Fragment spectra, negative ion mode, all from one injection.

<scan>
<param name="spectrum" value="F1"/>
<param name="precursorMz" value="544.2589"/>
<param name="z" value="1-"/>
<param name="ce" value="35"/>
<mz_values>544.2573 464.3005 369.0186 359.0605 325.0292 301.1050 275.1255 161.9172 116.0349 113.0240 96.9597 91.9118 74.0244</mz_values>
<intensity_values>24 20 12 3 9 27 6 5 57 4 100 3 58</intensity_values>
<ann>"C26H42NO9S- precursor" "C26H42NO6- (loss of SO3)" "" "" "" "" "" "" "C4H6NO3-" "" "HO4S-" "" "C2H4NO2-"</ann>
</scan>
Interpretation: Likely formula C26H43NO9S ([M-H]-, ion C26H42NO9S-). Class: Steroids and steroid derivatives. Retention 478 s.

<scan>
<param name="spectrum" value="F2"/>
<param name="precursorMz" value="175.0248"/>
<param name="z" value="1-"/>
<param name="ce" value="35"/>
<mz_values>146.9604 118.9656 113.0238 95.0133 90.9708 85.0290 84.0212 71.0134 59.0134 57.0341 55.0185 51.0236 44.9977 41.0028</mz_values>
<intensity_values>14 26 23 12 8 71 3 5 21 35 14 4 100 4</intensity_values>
<ann>"" "" "C5H5O3- (loss of CH2O3)" "C5H3O2- (loss of CH4O4)" "" "C4H5O2- (loss of C2H2O4)" "" "C3H3O2- (loss of C3H4O4)" "C2H3O2- (loss of C4H4O4)" "C3H5O- (loss of C3H2O5)" "C3H3O- (loss of C3H4O5)" "" "CHO2- (loss of C5H6O4)" "C2HO- (loss of C4H6O5)"</ann>
</scan>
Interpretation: Composition C6H7O6-; not identified further. Retention 478 s.

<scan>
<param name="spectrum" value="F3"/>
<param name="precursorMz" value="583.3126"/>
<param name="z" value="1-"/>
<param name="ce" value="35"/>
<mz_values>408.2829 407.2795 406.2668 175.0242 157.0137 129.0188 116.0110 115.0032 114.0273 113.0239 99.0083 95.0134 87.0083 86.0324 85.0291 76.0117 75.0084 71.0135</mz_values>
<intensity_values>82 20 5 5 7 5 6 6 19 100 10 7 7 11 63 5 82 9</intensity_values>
<ann>"" "" "" "C6H7O6-" "C6H5O5-" "C5H5O4-" "" "C4H3O4-" "" "C5H5O3-" "C4H3O3-" "C5H3O2-" "C3H3O3-" "" "C4H5O2-" "" "C2H3O3-" "C3H3O2-"</ann>
</scan>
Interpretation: Likely formula C30H48O11 ([M-H]-, ion C30H47O11-). Class: Steroids and steroid derivatives. Retention 478 s.

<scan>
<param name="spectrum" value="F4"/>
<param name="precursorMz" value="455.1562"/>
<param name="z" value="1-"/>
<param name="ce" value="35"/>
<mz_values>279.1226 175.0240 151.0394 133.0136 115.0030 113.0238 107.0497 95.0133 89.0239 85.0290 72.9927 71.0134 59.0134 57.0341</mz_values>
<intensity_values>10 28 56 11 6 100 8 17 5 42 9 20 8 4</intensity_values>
<ann>"C15H19O5- (loss of C6H8O6)" "C6H7O6-" "C8H7O3-" "C4H5O5-" "C4H3O4-" "C5H5O3-" "C7H7O-" "C5H3O2-" "C3H5O3-" "C4H5O2-" "C2HO3-" "C3H3O2-" "C2H3O2-" "C3H5O-"</ann>
</scan>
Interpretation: Composition C21H27O11-; not identified further. Retention 480 s.

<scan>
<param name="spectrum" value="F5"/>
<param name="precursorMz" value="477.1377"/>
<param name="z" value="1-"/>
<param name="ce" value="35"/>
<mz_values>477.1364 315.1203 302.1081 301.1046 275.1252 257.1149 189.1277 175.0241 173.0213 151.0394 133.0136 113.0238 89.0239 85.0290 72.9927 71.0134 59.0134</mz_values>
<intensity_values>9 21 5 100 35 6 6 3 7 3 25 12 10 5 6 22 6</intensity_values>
<ann>"C21H26NaO11- precursor" "C16H20NaO5- (loss of C5H6O6)" "" "C15H18NaO5- (loss of C6H8O6)" "C14H20NaO4-" "C14H18NaO3-" "C13H17O-" "" "C8H6NaO3-" "" "C4H5O5-" "C5H5O3-" "C3H5O3-" "C4H5O2-" "C2HO3-" "C3H3O2-" "C2H3O2-"</ann>
</scan>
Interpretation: Likely formula C21H28O11 ([M+Na-2H]-, ion C21H26NaO11-). This ion alone may not settle the call. Retention 481 s.

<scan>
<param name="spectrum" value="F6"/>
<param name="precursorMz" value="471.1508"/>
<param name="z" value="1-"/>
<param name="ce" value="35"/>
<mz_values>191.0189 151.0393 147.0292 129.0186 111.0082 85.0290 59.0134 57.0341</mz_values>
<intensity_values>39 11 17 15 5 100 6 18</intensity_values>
<ann>"C6H7O7-" "C8H7O3-" "C5H7O5-" "C5H5O4-" "C5H3O3-" "C4H5O2-" "C2H3O2-" "C3H5O-"</ann>
</scan>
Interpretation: Likely formula C21H28O12 ([M-H]-, ion C21H27O12-). Retention 483 s.
Chance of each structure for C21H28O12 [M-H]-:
- 0.06 CC(C=CC1(O)C(C)=CC(=O)CC1(C)COC(=O)C(O)C(O)C(O)C(O)C(=O)O)=CC(=O)O (in silico)
- 0.04 Deoxynivalenol 3-glucuronide, CC1=CC2OC3C(OC4OC(C(=O)O)C(O)C(O)C4O)CC(C)(C34CO4)C2(CO)C(O)C1=O
- 0.90 not listed

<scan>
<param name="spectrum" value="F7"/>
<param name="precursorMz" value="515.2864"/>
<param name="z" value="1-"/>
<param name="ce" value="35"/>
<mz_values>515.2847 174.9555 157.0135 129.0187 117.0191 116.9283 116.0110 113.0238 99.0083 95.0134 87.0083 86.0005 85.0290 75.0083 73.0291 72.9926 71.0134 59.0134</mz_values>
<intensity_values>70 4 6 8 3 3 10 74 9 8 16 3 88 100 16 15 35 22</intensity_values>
<ann>"C26H43O10- precursor" "" "C6H5O5-" "C5H5O4-" "" "" "" "C5H5O3-" "C4H3O3-" "C5H3O2-" "C3H3O3-" "" "C4H5O2-" "C2H3O3-" "C3H5O2-" "C2HO3-" "C3H3O2-" "C2H3O2-"</ann>
</scan>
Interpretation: Composition C26H43O10-; not identified further. Retention 484 s.

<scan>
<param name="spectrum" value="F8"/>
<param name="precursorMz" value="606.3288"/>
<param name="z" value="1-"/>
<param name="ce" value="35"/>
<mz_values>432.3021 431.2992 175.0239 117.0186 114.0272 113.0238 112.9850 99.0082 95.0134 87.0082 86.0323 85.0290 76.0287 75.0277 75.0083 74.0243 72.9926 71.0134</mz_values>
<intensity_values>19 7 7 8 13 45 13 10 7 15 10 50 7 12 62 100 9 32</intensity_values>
<ann>"C30H40O2-•" "C23H43O7- (loss of C9H5NO3)" "C6H7O6-" "C4H5O4-" "" "C5H5O3-" "" "C4H3O3-" "C5H3O2-" "C3H3O3-" "" "C4H5O2-" "" "" "C2H3O3-" "C2H4NO2-" "C2HO3-" "C3H3O2-"</ann>
</scan>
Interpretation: Likely formula C32H49NO10 ([M-H]-, ion C32H48NO10-). Class: Steroids and steroid derivatives. Retention 486 s.
Chance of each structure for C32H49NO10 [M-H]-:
- 0.17 CC(CCC(=O)NCC(=O)O)C1CCC2C3CC=C4CC(OC5OC(C(=O)O)C(O)C(O)C5O)CCC4(C)C3CCC12C (in silico)
- 0.83 not listed

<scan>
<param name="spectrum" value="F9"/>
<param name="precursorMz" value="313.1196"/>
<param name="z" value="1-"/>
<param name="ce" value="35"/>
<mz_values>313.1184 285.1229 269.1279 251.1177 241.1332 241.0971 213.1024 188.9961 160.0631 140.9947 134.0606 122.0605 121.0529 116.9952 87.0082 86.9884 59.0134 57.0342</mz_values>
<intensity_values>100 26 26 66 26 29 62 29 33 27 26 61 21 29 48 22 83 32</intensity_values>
<ann>"C17H17N2O4- precursor" "C16H17N2O3- (loss of CO)" "C16H17N2O2- (loss of CO2)" "C16H15N2O- (loss of CH2O3)" "C15H17N2O- (loss of C2O3)" "C14H13N2O2- (loss of C3H4O2)" "C13H13N2O- (loss of C4H4O3)" "" "C9H8N2O-•" "" "C8H8NO- (loss of C9H9NO3)" "C7H8NO- (loss of C10H9NO3)" "C7H7NO-•" "" "C3H3O3-" "" "C2H3O2-" "C3H5O-"</ann>
</scan>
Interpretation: Likely formula C17H18N2O4 ([M-H]-, ion C17H17N2O4-). Retention 488 s.
Chance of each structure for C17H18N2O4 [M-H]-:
- 0.27 C=CC1=C(C)C(=O)NC1=Cc1[nH]c(C=O)c(CCC(=O)O)c1C
- 0.18 C=CC1=C(C)C(=Cc2[nH]c(C=O)c(CCC(=O)O)c2C)NC1=O
- 0.55 not listed

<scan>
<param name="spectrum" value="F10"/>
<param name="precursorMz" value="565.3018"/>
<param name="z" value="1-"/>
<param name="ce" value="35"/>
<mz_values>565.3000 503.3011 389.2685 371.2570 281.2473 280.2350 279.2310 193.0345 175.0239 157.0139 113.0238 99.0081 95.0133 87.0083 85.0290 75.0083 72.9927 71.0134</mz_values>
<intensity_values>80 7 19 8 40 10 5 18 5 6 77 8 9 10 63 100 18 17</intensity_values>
<ann>"C30H45O10- precursor" "" "C24H37O4- (loss of C6H8O6)" "C24H35O3- (loss of C6H10O7)" "C18H33O2-" "" "C18H31O2-" "C6H9O7-" "C6H7O6-" "C6H5O5-" "C5H5O3-" "C4H3O3-" "C5H3O2-" "C3H3O3-" "C4H5O2-" "C2H3O3-" "C2HO3-" "C3H3O2-"</ann>
</scan>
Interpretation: Likely formula C30H46O10 ([M-H]-, ion C30H45O10-). Class: Steroids and steroid derivatives. Retention 490 s.

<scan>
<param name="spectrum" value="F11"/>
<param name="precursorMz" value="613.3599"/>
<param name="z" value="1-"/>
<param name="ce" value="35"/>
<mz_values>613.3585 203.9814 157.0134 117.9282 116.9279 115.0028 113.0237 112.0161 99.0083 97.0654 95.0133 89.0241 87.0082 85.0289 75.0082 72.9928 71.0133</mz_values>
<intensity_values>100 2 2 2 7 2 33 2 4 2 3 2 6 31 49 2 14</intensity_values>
<ann>"C32H53O11- precursor" "" "C6H5O5-" "" "" "C4H3O4-" "C5H5O3-" "" "C4H3O3-" "" "C5H3O2-" "C3H5O3-" "C3H3O3-" "C4H5O2-" "C2H3O3-" "C2HO3-" "C3H3O2-"</ann>
</scan>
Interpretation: Ion formula probably C32H53O11-. Retention 491 s.

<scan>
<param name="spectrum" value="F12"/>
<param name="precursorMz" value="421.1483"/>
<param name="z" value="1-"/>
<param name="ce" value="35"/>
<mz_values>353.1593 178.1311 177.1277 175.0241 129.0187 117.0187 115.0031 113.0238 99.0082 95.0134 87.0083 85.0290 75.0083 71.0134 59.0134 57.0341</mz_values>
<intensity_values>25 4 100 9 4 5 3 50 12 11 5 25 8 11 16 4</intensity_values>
<ann>"C18H25O7- (loss of CHNaO2)" "" "C12H17O-" "C6H7O6-" "" "C4H5O4-" "" "C5H5O3-" "C4H3O3-" "C5H3O2-" "C3H3O3-" "C4H5O2-" "C2H3O3-" "C3H3O2-" "C2H3O2-" ""</ann>
</scan>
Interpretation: Likely formula C18H26O7 ([M-H+HCOONa]-, ion C19H26NaO9-). Class: Organooxygen compounds. This ion alone may not settle the call. Retention 493 s.

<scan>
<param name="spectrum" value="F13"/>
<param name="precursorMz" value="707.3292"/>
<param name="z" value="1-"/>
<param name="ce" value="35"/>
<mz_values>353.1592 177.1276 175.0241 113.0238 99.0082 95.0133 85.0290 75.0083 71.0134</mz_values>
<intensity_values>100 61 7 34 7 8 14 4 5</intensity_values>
<ann>"C18H25O7-" "C12H17O-" "C6H7O6-" "C5H5O3-" "C4H3O3-" "C5H3O2-" "C4H5O2-" "C2H3O3-" "C3H3O2-"</ann>
</scan>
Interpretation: Composition C36H51O14-; not identified further. Retention 494 s.

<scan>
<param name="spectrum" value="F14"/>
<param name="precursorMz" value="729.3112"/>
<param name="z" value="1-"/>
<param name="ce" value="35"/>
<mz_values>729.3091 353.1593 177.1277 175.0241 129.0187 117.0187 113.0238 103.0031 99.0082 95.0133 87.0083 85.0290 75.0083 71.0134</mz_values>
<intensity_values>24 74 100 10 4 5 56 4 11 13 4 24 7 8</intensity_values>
<ann>"C36H50NaO14- precursor" "C18H25O7-" "C12H17O-" "C6H7O6-" "C5H5O4-" "C4H5O4-" "C5H5O3-" "" "C4H3O3-" "C5H3O2-" "C3H3O3-" "C4H5O2-" "C2H3O3-" "C3H3O2-"</ann>
</scan>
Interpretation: Composition C36H50NaO14-; not identified further. This ion alone may not settle the call. Retention 494 s.

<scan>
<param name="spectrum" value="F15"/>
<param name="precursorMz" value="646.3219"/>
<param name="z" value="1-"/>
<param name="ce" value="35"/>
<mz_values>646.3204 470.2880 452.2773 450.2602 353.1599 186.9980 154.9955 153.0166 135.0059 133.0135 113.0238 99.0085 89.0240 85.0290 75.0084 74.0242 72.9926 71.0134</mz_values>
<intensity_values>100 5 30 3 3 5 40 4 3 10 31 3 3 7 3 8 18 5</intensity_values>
<ann>"C32H49NNaO11- precursor" "C28H40NO5- (loss of C4H9NaO6)" "C28H38NO4- (loss of C4H11NaO7)" "C26H37NNaO4- (loss of C6H12O7)" "" "" "C4H4NaO5-" "C5H6NaO4-" "C5H4NaO3-" "C4H5O5-" "C5H5O3-" "C4H3O3-" "C3H5O3-" "C4H5O2-" "C2H3O3-" "C2H4NO2-" "C2HO3-" "C3H3O2-"</ann>
</scan>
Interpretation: Likely formula C32H51NO11 ([M+Na-2H]-, ion C32H49NNaO11-). Class: Steroids and steroid derivatives. This ion alone may not settle the call. Retention 495 s.

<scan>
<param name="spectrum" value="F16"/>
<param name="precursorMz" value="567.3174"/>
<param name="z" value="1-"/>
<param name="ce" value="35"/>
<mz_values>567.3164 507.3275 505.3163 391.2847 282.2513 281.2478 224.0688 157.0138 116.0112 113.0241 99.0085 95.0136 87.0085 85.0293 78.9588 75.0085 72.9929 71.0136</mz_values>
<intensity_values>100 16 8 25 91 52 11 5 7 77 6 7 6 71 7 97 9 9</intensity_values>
<ann>"C30H47O10- precursor" "" "" "" "" "C18H33O2-" "C11H12O5-•" "C6H5O5-" "" "C5H5O3-" "C4H3O3-" "C5H3O2-" "C3H3O3-" "C4H5O2-" "" "C2H3O3-" "C2HO3-" "C3H3O2-"</ann>
</scan>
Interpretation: Likely formula C30H48O10 ([M-H]-, ion C30H47O10-). Class: Steroids and steroid derivatives. Retention 496 s.
Chance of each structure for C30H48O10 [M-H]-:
- 0.10 CC(CCC(=O)O)C1CCC2C3C(O)CC4CC(OC5OC(C(=O)O)C(O)C(O)C5O)CCC4(C)C3CCC12C
- 0.07 hyodeoxycholate 6-O-(beta-glucuronate), CC(CCC(=O)O)C1CCC2C3CC(OC4OC(C(=O)O)C(O)C(O)C4O)C4CC(O)CCC4(C)C3CCC12C
- 0.03 deoxycholic acid 3-glucuronide, CC(CCC(=O)O)C1CCC2C3CCC4CC(OC5OC(C(=O)O)C(O)C(O)C5O)CCC4(C)C3CC(O)C12C
- 0.80 not listed

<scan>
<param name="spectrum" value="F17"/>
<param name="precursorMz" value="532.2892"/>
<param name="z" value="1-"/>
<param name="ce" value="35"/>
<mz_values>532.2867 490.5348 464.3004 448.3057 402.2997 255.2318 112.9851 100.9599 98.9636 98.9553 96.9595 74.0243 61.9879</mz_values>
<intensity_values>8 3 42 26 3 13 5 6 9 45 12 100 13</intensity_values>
<ann>"C27H43NNaO8- precursor" "" "C26H42NO6- (loss of CHNaO2)" "C26H42NO5- (loss of CHNaO3)" "" "C16H31O2-" "C2H2NaO4-" "" "" "" "" "C2H4NO2-" ""</ann>
</scan>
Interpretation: Composition C27H43NNaO8-; not identified further. Class: Steroids and steroid derivatives. This ion alone may not settle the call. Retention 499 s.

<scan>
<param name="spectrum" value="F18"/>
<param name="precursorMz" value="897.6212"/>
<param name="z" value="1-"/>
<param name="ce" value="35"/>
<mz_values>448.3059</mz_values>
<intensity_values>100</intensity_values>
<ann>"C26H42NO5-"</ann>
</scan>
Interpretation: Composition C52H85N2O10-; not identified further. Class: Steroids and steroid derivatives. This ion alone may not settle the call. Retention 499 s.

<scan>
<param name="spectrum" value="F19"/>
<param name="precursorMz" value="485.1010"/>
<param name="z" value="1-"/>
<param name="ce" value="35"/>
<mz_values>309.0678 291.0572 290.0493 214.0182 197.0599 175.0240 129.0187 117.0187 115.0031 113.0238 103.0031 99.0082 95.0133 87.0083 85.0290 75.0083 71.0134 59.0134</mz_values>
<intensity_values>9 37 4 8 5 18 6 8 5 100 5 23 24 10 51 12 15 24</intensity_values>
<ann>"C19H14ClO2- (loss of C6H8O6)" "C19H12ClO- (loss of C6H10O7)" "" "" "C13H9O2-" "C6H7O6-" "C5H5O4-" "C4H5O4-" "C4H3O4-" "C5H5O3-" "C3H3O4-" "C4H3O3-" "C5H3O2-" "C3H3O3-" "C4H5O2-" "C2H3O3-" "C3H3O2-" "C2H3O2-"</ann>
</scan>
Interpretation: Likely formula C25H23ClO8 ([M-H]-, ion C25H22ClO8-). Class: Benzene and substituted derivatives. Retention 501 s.
Chance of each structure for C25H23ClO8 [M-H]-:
- 0.16 O=C(O)C1OC(Oc2ccc(C(O)(c3ccccc3)c3ccccc3Cl)cc2)C(O)C(O)C1O (in silico)
- 0.84 not listed

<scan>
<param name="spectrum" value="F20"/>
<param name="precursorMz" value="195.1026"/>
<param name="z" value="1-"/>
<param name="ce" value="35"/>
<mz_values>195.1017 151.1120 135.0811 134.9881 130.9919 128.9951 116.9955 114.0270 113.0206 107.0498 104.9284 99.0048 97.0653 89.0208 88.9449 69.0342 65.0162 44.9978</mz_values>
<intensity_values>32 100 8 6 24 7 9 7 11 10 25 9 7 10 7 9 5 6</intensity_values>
<ann>"C11H15O3- precursor" "C10H15O- (loss of CO2)" "C9H11O- (loss of C2H4O2)" "" "" "" "" "" "" "C7H7O- (loss of C4H8O2)" "" "" "C6H9O- (loss of C5H6O2)" "" "" "C4H5O- (loss of C7H10O2)" "" "CHO2- (loss of C10H14O)"</ann>
</scan>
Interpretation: Likely formula C11H16O3 ([M-H]-, ion C11H15O3-). Retention 502 s.
Chance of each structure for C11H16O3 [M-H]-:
- 0.09 CC12CCC(C(C(=O)O)C1=O)C2(C)C
- 0.03 CC12CCC(C(=O)O)(CC1=O)C2(C)C
- 0.03 Germicidin, CCc1c(O)cc(C(C)CC)oc1=O
- 0.85 not listed

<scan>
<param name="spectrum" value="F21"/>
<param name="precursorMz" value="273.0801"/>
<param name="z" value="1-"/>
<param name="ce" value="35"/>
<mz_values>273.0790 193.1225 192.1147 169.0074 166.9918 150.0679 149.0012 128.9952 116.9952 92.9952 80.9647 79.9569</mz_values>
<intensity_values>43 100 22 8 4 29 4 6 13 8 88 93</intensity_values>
<ann>"C12H17O5S- precursor" "C12H17O2- (loss of SO3)" "C12H16O2-•" "" "" "C9H10O2-•" "" "" "" "" "HO3S- (loss of C12H16O2)" ""</ann>
</scan>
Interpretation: Likely formula C12H18O5S ([M-H]-, ion C12H17O5S-). Class: Organic sulfuric acids and derivatives. Retention 511 s.
Chance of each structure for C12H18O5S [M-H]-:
- 0.09 [4-hydroxy-3,5-di(propan-2-yl)phenyl] hydrogen sulfate, CC(C)c1cc(OS(=O)(=O)O)cc(C(C)C)c1O
- 0.05 CC(C)c1cc(OS(=O)(=O)O)c(C(C)C)cc1O (in silico)
- 0.03 CC(C)c1cc(O)cc(C(C)C)c1OS(=O)(=O)O (in silico)
- 0.83 not listed

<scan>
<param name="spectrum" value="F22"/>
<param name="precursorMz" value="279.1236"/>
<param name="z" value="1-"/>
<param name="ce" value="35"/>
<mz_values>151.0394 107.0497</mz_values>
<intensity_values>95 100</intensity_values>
<ann>"C8H7O3- (loss of C7H12O2)" "C7H7O- (loss of C8H12O4)"</ann>
</scan>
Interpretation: Likely formula C15H20O5 ([M-H]-, ion C15H19O5-). Class: Benzene and substituted derivatives. Retention 516 s.
Chance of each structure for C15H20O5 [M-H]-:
- 0.28 3-(4-carboxy-4-methylpentoxy)-4-methylbenzoic acid, Cc1ccc(C(=O)O)cc1OCCCC(C)(C)C(=O)O
- 0.72 not listed

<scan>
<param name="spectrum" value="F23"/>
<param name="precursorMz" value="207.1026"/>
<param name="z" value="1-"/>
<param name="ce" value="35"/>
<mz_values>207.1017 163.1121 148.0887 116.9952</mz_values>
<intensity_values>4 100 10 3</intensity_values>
<ann>"C12H15O3- precursor" "C11H15O- (loss of CO2)" "" ""</ann>
</scan>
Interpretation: Likely formula C12H16O3 ([M-H]-, ion C12H15O3-). Retention 516 s.

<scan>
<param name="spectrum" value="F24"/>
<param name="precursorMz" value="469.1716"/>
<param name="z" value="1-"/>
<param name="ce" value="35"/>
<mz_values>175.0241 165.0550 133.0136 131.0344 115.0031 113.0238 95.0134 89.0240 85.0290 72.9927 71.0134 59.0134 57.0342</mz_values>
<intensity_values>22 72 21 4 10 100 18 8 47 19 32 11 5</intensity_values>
<ann>"C6H7O6-" "C9H9O3-" "C4H5O5-" "C5H7O4-" "C4H3O4-" "C5H5O3-" "C5H3O2-" "C3H5O3-" "C4H5O2-" "C2HO3-" "C3H3O2-" "C2H3O2-" "C3H5O-"</ann>
</scan>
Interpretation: Likely formula C22H30O11 ([M-H]-, ion C22H29O11-). Retention 516 s.

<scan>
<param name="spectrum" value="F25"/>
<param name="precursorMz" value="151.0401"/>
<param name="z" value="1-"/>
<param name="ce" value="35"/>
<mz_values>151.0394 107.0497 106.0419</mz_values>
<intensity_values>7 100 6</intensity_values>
<ann>"C8H7O3- precursor" "C7H7O- (loss of CO2)" ""</ann>
</scan>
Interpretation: Likely formula C8H8O3 ([M-H]-, ion C8H7O3-). Retention 517 s.
Chance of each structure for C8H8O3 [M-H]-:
- 0.19 4-hydroxyphenylacetic acid, O=C(O)Cc1ccc(O)cc1
- 0.03 Mandelic acid, O=C(O)C(O)c1ccccc1
- 0.78 not listed

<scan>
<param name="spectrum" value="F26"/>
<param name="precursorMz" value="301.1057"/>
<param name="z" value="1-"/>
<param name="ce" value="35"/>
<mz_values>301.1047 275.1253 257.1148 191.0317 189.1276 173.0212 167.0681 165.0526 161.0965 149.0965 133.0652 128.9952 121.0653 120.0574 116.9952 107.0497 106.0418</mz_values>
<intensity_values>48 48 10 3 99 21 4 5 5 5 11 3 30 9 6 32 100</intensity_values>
<ann>"C15H18NaO5- precursor" "" "C14H18NaO3- (loss of CO2)" "" "C13H17O- (loss of C2HNaO4)" "C8H6NaO3- (loss of C7H12O2)" "" "C7H10NaO3- (loss of C8H8O2)" "C11H13O- (loss of C4H5NaO4)" "C10H13O- (loss of C5H5NaO4)" "C9H9O- (loss of C6H9NaO4)" "" "C8H9O- (loss of C7H9NaO4)" "" "" "C7H7O- (loss of C8H11NaO4)" "C7H6O-•"</ann>
</scan>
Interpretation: Likely formula C15H20O5 ([M+Na-2H]-, ion C15H18NaO5-). Class: Benzene and substituted derivatives. This ion alone may not settle the call. Retention 517 s.

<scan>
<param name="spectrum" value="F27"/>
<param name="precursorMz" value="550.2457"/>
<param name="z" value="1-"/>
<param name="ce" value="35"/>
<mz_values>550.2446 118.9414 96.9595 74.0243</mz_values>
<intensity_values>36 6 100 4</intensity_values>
<ann>"C26H41NNaO8S- precursor" "" "HO4S-" "C2H4NO2-"</ann>
</scan>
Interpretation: Likely formula C26H43NO8S ([M+Na-2H]-, ion C26H41NNaO8S-). Class: Steroids and steroid derivatives. This ion alone may not settle the call. Retention 518 s.

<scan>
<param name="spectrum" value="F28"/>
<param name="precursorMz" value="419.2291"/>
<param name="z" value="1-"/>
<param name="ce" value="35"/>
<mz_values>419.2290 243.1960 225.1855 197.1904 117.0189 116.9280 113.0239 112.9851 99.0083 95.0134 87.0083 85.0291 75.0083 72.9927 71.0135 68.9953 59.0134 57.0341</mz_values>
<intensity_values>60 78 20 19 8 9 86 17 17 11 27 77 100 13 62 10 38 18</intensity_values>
<ann>"C20H35O9- precursor" "C14H27O3- (loss of C6H8O6)" "C14H25O2- (loss of C6H10O7)" "C13H25O-" "C4H5O4-" "" "C5H5O3-" "" "C4H3O3-" "C5H3O2-" "C3H3O3-" "C4H5O2-" "C2H3O3-" "C2HO3-" "C3H3O2-" "" "C2H3O2-" "C3H5O-"</ann>
</scan>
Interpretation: Composition C20H35O9-; not identified further. Class: Fatty Acyls. Retention 524 s.

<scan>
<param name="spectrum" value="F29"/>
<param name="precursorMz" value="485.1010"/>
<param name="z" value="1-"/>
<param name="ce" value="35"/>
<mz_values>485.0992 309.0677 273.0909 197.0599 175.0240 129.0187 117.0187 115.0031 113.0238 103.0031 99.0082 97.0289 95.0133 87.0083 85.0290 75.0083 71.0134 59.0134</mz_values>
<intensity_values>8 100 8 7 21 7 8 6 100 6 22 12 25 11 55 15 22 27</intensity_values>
<ann>"C25H22ClO8- precursor" "C19H14ClO2- (loss of C6H8O6)" "C19H13O2-" "C13H9O2-" "C6H7O6-" "C5H5O4-" "C4H5O4-" "C4H3O4-" "C5H5O3-" "C3H3O4-" "C4H3O3-" "C5H5O2-" "C5H3O2-" "C3H3O3-" "C4H5O2-" "C2H3O3-" "C3H3O2-" "C2H3O2-"</ann>
</scan>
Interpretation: Composition C25H22ClO8-; not identified further. Class: Benzene and substituted derivatives. Retention 525 s.

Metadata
Species: Homo sapiens
Mass spectrometer: Thermo Orbitrap Fusion Lumos Tribrid
This injection: material: bone marrow serum; treatment: CD19 CAR T cell therapy; method: reversed-phase negative; clinical group: leukemia, long-term responder to CD19 CAR T therapy; time: day 28 after CAR T infusion; sample source: Bone marrow serum
Data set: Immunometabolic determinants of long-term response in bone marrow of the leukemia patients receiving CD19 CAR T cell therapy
